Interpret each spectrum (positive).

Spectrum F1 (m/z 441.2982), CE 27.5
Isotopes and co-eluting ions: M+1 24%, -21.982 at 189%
[441.2984,100.0] "C26H42NaO4+ (precursor)"; [97.0061,19.2]; [315.1575,14.7] "C17H24NaO4+"; [123.0421,8.7] "C5H8NaO2+"; [97.0095,6.1];
[169.0000,4.8]; [80.9487,4.0]; [353.3923,3.6]; [259.1365,3.5]; [124.9736,3.5];
[219.8285,3.4]; [171.0056,3.4]; [67.0638,3.4]; [182.1038,3.3]; [272.3112,3.2];
[248.1470,3.2]
Which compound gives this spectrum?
Likely formula C26H42O4 ([M+Na]+, ion C26H42NaO4+). This ion alone may not settle the call. Confidence 0.91. It comes off at 1694 s.

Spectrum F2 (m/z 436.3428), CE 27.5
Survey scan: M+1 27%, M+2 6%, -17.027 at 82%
[149.0236,100.0] "C8H5O3+"; [96.9224,41.5]; [97.0080,38.5]; [71.0863,38.0] "C5H11+"; [167.0345,29.4] "C8H7O4+";
[74.0973,28.1]; [191.0706,24.5] "C11H11O3+"; [232.9087,23.7]; [209.0817,23.6] "C11H13O4+"; [57.0708,19.8] "C4H9+";
[164.9206,19.3]; [89.0602,16.9]; [232.8975,13.7]; [128.9540,13.5]; [106.9510,12.1];
[99.0449,11.8] "C5H7O2+"; [425.1674,10.7]; [338.2664,9.6]
Annotation?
Composition C26H46NO4+; not identified further. Likely class: Benzene and substituted derivatives. Confidence 1.00. It comes off at 1508 s.

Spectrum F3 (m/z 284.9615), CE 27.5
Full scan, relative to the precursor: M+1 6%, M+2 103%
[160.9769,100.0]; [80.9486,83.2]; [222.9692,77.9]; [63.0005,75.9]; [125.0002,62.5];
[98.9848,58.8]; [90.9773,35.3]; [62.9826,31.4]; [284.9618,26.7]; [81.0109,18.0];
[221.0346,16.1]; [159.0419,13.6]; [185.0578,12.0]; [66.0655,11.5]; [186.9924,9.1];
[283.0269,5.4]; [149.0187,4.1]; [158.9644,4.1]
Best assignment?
[M+H]+ of C6H12Cl3O4P: Tris(2-chloroethyl) phosphate, O=P(OCCCl)(OCCCl)OCCCl. Likely class: Organic phosphoric acids and derivatives. Confidence 0.99. It comes off at 1517 s.
Chance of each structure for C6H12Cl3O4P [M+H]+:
- Tris(2-chloroethyl) phosphate, O=P(OCCCl)(OCCCl)OCCCl (0.99)
- not listed (0.01)

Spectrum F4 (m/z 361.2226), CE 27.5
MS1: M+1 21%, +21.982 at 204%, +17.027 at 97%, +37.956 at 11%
[129.0186,100.0] "C5H5O4+"; [185.0812,59.5] "C9H13O4+"; [245.1386,8.8]; [157.0134,7.2] "C6H5O5+"; [97.0075,4.2];
[189.0762,3.1]
What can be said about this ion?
[M+H]+, C18H32O7, CCCCOC(=O)CC(O)(CC(=O)OCCCC)C(=O)OCCCC, Tributyl citrate [level 2]. It comes off at 1596 s.

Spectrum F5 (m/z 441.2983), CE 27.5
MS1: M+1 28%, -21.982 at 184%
[441.2983,100.0] "C26H42NaO4+ (precursor)"; [315.1570,13.8] "C17H24NaO4+"; [97.0086,7.2]; [89.0604,6.5]; [97.0059,4.3];
[123.0423,4.1] "C5H8NaO2+"; [155.9282,3.7]; [224.9328,3.3]; [121.1288,3.0]; [56.9815,2.9];
[63.0955,2.8]
Which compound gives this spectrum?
Likely formula C26H42O4 ([M+Na]+, ion C26H42NaO4+). Likely class: Benzene and substituted derivatives. This ion alone may not settle the call. Confidence 0.92. It comes off at 1622 s.

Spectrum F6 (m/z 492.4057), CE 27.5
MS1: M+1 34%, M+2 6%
[102.1283,100.0]; [107.0497,15.0] "C7H7O+"; [149.0602,14.5] "C9H9O2+"; [97.0071,5.9]; [60.0816,4.7];
[167.0710,4.1] "C9H11O3+"; [88.1127,3.2]
Annotation?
Ion formula probably C30H54NO4+. Confidence 0.88. It comes off at 1949 s.

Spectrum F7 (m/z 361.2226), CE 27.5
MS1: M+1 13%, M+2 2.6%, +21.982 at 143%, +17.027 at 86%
[129.0186,100.0] "C5H5O4+"; [185.0813,56.8] "C9H13O4+"; [157.0135,9.2] "C6H5O5+"; [245.1389,7.6]; [97.0085,4.8];
[189.0761,3.2]
Identity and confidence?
Neutral formula C18H32O7 ([M+H]+); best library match Tributyl citrate, SMILES CCCCOC(=O)CC(O)(CC(=O)OCCCC)C(=O)OCCCC. Belongs to Organic acids and derivatives > Carboxylic acids and derivatives. It comes off at 1640 s.

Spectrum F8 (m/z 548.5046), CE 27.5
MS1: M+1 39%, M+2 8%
[149.0601,100.0] "C9H9O2+"; [107.0497,91.4] "C7H7O+"; [167.0706,27.5] "C9H11O3+"; [227.1282,11.5]; [163.1120,10.4] "C11H15O+";
[57.0708,7.7] "C4H9+"; [71.0863,6.0] "C5H11+"; [205.1225,4.8] "C13H17O2+"; [85.1019,4.3] "C6H13+"; [219.1747,3.1]
Which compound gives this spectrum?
Composition C35H66NO3+; not identified further. Confidence 0.99. It comes off at 1586 s.

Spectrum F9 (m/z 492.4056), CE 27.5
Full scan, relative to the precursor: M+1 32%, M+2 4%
[102.1283,100.0]; [107.0497,22.4] "C7H7O+"; [149.0601,16.8] "C9H9O2+"; [74.0972,4.6]; [97.0059,4.6]
Which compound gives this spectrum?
Ion formula probably C30H54NO4+. Confidence 0.88. It comes off at 1725 s.

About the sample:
Organism: Homo sapiens
Acquired on: Thermo Q Exactive Orbitrap
Study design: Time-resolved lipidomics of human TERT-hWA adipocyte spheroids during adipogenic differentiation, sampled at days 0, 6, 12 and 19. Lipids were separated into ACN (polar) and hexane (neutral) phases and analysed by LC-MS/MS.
Extract: ACN phase
Material: Adipocyte spheroids
Time: day 12
Strain: TERT-hWA
Method: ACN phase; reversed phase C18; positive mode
Treatment: adipogenic differentiation cocktail
Project: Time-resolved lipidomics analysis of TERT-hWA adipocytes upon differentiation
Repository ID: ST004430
